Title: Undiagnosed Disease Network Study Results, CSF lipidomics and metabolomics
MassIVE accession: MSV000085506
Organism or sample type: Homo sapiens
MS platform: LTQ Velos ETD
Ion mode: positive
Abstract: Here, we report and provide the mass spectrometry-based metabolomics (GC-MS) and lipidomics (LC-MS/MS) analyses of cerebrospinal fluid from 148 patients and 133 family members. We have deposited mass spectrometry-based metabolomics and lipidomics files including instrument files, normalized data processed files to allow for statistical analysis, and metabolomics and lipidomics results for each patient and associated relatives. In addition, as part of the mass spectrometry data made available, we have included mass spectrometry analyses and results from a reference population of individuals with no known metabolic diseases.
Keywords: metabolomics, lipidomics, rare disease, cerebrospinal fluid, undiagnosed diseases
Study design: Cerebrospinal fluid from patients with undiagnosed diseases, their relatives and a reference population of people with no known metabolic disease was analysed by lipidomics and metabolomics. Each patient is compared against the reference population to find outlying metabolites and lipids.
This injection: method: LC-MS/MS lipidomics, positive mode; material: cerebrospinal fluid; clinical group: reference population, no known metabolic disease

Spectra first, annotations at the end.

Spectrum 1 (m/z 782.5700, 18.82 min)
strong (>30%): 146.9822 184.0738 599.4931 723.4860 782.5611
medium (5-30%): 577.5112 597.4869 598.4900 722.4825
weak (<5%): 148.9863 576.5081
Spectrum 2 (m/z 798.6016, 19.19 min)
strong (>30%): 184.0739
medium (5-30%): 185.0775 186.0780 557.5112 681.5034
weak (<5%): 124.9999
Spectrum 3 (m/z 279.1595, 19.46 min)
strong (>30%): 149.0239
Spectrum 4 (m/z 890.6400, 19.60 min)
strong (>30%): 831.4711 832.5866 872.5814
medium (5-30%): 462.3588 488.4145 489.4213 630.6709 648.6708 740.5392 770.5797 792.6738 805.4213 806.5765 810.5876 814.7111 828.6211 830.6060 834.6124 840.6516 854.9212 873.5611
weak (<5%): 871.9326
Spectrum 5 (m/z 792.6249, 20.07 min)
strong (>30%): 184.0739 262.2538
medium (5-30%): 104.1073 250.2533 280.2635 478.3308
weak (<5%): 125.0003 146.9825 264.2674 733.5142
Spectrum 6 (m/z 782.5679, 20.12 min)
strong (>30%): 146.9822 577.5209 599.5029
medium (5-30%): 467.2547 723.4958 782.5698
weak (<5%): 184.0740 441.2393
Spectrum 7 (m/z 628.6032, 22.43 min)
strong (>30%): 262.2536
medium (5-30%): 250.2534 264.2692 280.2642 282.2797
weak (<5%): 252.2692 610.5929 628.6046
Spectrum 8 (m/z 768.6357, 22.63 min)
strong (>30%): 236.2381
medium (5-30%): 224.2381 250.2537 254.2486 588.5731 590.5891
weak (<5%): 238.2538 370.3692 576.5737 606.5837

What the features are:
1 (782.5700): Composition C42H82NNaO8P+; not identified further. Likely class: Glycerophospholipids. Estimated probability 0.97.
Assigned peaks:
146.9822 C2H5NaO4P+
782.5611 C42H82NNaO8P+ (precursor)
2 (798.6016): C45H85NO8P+; most likely C45H84NO8P as [M+H]+. No structure assigned. Likely class: Glycerophospholipids.
Assigned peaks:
184.0739 C5H15NO4P+
681.5034 C43H70O4P+ (loss of C2H15NO4)
3 (279.1595): C16H23O4+; most likely C16H22O4 as [M+H]+. No structure assigned. Likely class: Benzene and substituted derivatives.
Assigned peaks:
149.0239 C8H5O3+ (loss of C8H18O)
Possible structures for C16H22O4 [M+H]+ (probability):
Dibutyl phthalate, CCCCOC(=O)c1ccccc1C(=O)OCCCC: 34%
Octyl hydrogen phthalate, CCCCCCCCOC(=O)c1ccccc1C(=O)O: 6%
Diisobutyl phthalate, CC(C)COC(=O)c1ccccc1C(=O)OCC(C)C: 6%
none of these: 54%
4 (890.6400): Not annotated.
5 (792.6249): Not annotated.
6 (782.5679): Lipid PC 34:1 (C42H82NO8P, [M+Na]+); chains and positions are not fixed. Estimated probability 0.97.
Assigned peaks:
146.9822 C2H5NaO4P+
467.2547 C23H41NaO6P+
577.5209 C37H69O4+
723.4958 C39H73NaO8P+ (loss of C3H9N)
782.5698 C42H82NNaO8P+ (precursor)
7 (628.6032): Composition C42H78NO2+; not identified further. Estimated probability 1.00.
Assigned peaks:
250.2534 C17H32N+
262.2536 C18H32N+
264.2692 C18H34N+
280.2642 C18H34NO+
282.2797 C18H36NO+
628.6046 C42H78NO2+ (precursor)
8 (768.6357): C45H86NO8+; most likely C45H85NO8 as [M+H]+. No structure assigned.
Assigned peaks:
224.2381 C15H30N+
236.2381 C16H30N+
250.2537 C17H32N+
254.2486 C16H32NO+
576.5737 C38H74NO2+ (loss of C7H12O6)
588.5731 C39H74NO2+ (loss of C6H12O6)
590.5891 C39H76NO2+ (loss of C6H10O6)
